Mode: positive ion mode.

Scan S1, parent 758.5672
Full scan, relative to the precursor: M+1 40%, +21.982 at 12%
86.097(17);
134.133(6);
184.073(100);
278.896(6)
C42H81NO8P+; most likely C42H80NO8P as [M+H]+. No structure assigned. Class: Glycerophospholipids. Elutes at 2.3 min. Collision energy 35.

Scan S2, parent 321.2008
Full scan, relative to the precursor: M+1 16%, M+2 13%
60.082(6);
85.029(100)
Peaks explained: 85.029 C4H5O2+, 60.082 C3H10N+. Level 4: C14H28N2O6 | [M+H]+. Elutes at 4.6 min. Collision energy 70.

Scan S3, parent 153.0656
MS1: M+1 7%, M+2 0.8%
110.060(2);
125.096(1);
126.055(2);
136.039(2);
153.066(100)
C7H9N2O2+; most likely C7H8N2O2 as [M+H]+. No structure assigned. Class: Pyridines and derivatives. Elutes at 2.9 min. Collision energy 35.
Ranked candidates: N1-Methyl-2-pyridone-5-carboxamide, Cn1cc(C(N)=O)ccc1=O as [M+H]+, p=0.48; 5-hydroxy-1-methylpyridin-1-ium-3-carboxamide, C[n+]1cc(O)cc(C(N)=O)c1 as [M]+, p=0.05; other, p=0.47

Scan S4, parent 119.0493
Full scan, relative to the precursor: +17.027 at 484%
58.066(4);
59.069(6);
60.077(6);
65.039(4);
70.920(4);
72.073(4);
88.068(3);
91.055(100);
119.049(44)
Ion formula C8H7O+; adduct and structure open. May be an in-source fragment. Elutes at 6.1 min. Collision energy 35.

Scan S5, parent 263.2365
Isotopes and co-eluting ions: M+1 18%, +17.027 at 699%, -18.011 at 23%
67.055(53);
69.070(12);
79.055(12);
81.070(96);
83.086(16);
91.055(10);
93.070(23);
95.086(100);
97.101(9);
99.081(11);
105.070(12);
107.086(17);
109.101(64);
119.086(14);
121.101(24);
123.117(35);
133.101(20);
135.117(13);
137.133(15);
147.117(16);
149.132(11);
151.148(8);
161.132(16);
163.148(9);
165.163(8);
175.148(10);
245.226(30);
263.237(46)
Assigned ions: 109.101 C8H13+, 95.086 C7H11+, 81.070 C6H9+. Ion formula C18H31O+; adduct and structure open. Class: Fatty Acyls. Elutes at 1.8 min. Collision energy 35.

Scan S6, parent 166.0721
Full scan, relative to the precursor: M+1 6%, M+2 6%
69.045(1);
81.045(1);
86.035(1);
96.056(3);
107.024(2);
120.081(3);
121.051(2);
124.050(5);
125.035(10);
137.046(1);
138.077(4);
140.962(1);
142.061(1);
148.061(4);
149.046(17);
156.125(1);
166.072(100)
C6H8N5O+; most likely C6H7N5O as [M+H]+. No structure assigned. Elutes at 5.5 min. Collision energy 35.

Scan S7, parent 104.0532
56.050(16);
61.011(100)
C4H10NS+; most likely C4H9NS as [M+H]+. No structure assigned. Elutes at 4.9 min. Collision energy 35.
Ranked candidates for C4H9NS [M+H]+: CSCCC=N (in silico), p=0.17; 1-(methylsulfanylmethyl)aziridine, CSCN1CC1, p=0.10; N-(methylsulfanylmethyl)ethenamine, C=CNCSC, p=0.05; other, p=0.68

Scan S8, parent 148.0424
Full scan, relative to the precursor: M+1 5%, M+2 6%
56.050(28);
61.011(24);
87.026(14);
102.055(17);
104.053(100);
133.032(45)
Best ion formula, uncertain: C5H10NO2S+. Elutes at 2.4 min. Collision energy 35.

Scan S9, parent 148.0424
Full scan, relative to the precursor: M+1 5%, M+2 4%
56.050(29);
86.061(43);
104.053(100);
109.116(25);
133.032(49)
Ion formula C5H10NO2S+; adduct and structure open. Elutes at 2.7 min. Collision energy 35.

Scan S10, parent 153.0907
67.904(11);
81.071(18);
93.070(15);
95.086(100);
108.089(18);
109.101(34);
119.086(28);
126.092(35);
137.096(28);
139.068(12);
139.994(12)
Ion formula C9H13O2+; adduct and structure open. Elutes at 1.8 min. Collision energy 35.

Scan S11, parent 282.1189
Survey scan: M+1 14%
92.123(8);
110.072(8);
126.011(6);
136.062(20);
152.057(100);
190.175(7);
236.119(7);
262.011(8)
C11H16N5O4+; most likely C11H15N5O4 as [M+H]+. No structure assigned. Elutes at 5.5 min. Collision energy 35.

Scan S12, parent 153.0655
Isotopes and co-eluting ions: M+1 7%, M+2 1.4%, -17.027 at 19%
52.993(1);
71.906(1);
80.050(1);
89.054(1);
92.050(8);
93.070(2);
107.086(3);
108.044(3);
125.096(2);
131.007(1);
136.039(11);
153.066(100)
Fragments: 136.039 C7H6NO2+, 108.044 C6H6NO+, 92.050 C6H6N+, 80.050 C5H6N+. C7H9N2O2+; most likely C7H8N2O2 as [M+H]+. No structure assigned. Class: Pyridines and derivatives. Elutes at 2.5 min. Collision energy 35.
Ranked candidates for C7H8N2O2 [M+H]+: N1-Methyl-4-pyridone-3-carboxamide, Cn1ccc(=O)c(C(N)=O)c1, p=0.43; 5-methyl-4-oxo-3H-pyridine-3-carboxamide, CC1=CN=CC(C(N)=O)C1=O, p=0.09; 3-Amino-4-hydroxybenzamide, NC(=O)c1ccc(O)c(N)c1, p=0.04; 6-methyl-4-oxo-1H-pyridine-3-carboxamide, Cc1cc(=O)c(C(N)=O)c[nH]1, p=0.03; 5-amino-2-hydroxybenzamide, NC(=O)c1cc(N)ccc1O, p=0.03; other, p=0.38

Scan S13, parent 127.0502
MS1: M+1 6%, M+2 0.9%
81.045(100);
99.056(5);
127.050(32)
Fragments: 99.056 C4H7N2O+, 81.045 C4H5N2+. Ion formula C5H7N2O2+; adduct and structure open. Elutes at 5.5 min. Collision energy 35.
Ranked candidates for C5H6N2O2 [M+H]+: 1-Imidazoleacetic acid, O=C(O)Cn1ccnc1, p=0.11; 4-imidazoleacetic acid, O=C(O)Cc1cnc[nH]1, p=0.11; other, p=0.78

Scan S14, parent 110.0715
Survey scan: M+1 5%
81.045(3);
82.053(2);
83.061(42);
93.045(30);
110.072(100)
Fragments: 93.045 C5H5N2+, 83.061 C4H7N2+, 81.045 C4H5N2+. Ion formula C5H8N3+; adduct and structure open. May be an in-source fragment. Elutes at 6.9 min. Collision energy 35.

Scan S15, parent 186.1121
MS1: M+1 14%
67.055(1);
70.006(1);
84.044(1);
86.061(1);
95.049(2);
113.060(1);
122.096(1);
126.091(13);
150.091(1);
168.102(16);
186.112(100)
C9H16NO3+; most likely C9H15NO3 as [M+H]+. No structure assigned. Elutes at 4.5 min. Collision energy 35.
Ranked candidates for C9H15NO3 [M+H]+: Ecgonine, CN1C2CCC1C(C(=O)O)C(O)C2, p=0.38; 2-[(1R,5S)-3-oxa-9-azabicyclo[3.3.1]nonan-7-yl]acetic acid, O=C(O)CC1CC2COCC(C1)N2, p=0.06; other, p=0.56

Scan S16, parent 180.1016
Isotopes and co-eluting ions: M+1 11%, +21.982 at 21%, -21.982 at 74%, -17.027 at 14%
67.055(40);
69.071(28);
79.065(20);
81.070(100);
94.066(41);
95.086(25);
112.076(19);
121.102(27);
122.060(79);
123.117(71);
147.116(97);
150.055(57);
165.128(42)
Fragment formulas: 150.055 C8H8NO2+, 122.060 C7H8NO+, 94.066 C6H8N+, 81.070 C6H9+, 69.071 C5H9+, 67.055 C5H7+. Ion formula C10H14NO2+; adduct and structure open. Elutes at 2.0 min. Collision energy 35.

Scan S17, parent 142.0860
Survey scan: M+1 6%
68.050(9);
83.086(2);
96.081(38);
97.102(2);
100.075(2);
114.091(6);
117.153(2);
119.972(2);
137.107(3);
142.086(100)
Ion formula C7H12NO2+; adduct and structure open. Class: Carboxylic acids and derivatives. Elutes at 3.0 min. Collision energy 35.

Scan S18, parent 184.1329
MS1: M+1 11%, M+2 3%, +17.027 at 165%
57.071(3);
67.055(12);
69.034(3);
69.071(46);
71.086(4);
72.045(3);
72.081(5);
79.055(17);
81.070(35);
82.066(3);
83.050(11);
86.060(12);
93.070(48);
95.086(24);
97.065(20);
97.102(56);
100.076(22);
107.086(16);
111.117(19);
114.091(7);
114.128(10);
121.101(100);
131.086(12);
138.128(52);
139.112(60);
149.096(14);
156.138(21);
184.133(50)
Ion formula C10H18NO2+; adduct and structure open. Elutes at 2.2 min. Collision energy 35.

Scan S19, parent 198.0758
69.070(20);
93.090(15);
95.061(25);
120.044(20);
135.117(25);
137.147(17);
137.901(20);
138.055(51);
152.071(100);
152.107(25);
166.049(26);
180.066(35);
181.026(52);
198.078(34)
Ion formula C9H12NO4+; adduct and structure open. Elutes at 2.2 min. Collision energy 35.

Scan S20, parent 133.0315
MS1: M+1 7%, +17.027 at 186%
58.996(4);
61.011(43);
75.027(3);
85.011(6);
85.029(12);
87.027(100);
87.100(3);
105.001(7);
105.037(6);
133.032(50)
Assigned ions: 87.027 C4H7S+, 61.011 C2H5S+. C5H9O2S+; most likely C5H8O2S as [M+H]+. No structure assigned. Class: Lactones. Elutes at 5.0 min. Collision energy 35.
Ranked candidates for C5H8O2S [M+H]+: 3-methylsulfanyloxolan-2-one, CSC1CCOC1=O, p=0.42; other, p=0.58

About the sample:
Organism: Mus musculus
MS platform: Thermo Q Exactive Orbitrap
Preparation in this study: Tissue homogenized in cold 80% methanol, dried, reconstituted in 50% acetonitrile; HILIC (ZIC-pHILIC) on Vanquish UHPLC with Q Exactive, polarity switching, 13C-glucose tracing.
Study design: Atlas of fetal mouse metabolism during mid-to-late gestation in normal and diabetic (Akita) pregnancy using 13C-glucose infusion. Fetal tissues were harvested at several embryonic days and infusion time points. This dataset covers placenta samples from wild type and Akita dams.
Genotype: wild type
Method: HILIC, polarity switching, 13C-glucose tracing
Material: placenta
This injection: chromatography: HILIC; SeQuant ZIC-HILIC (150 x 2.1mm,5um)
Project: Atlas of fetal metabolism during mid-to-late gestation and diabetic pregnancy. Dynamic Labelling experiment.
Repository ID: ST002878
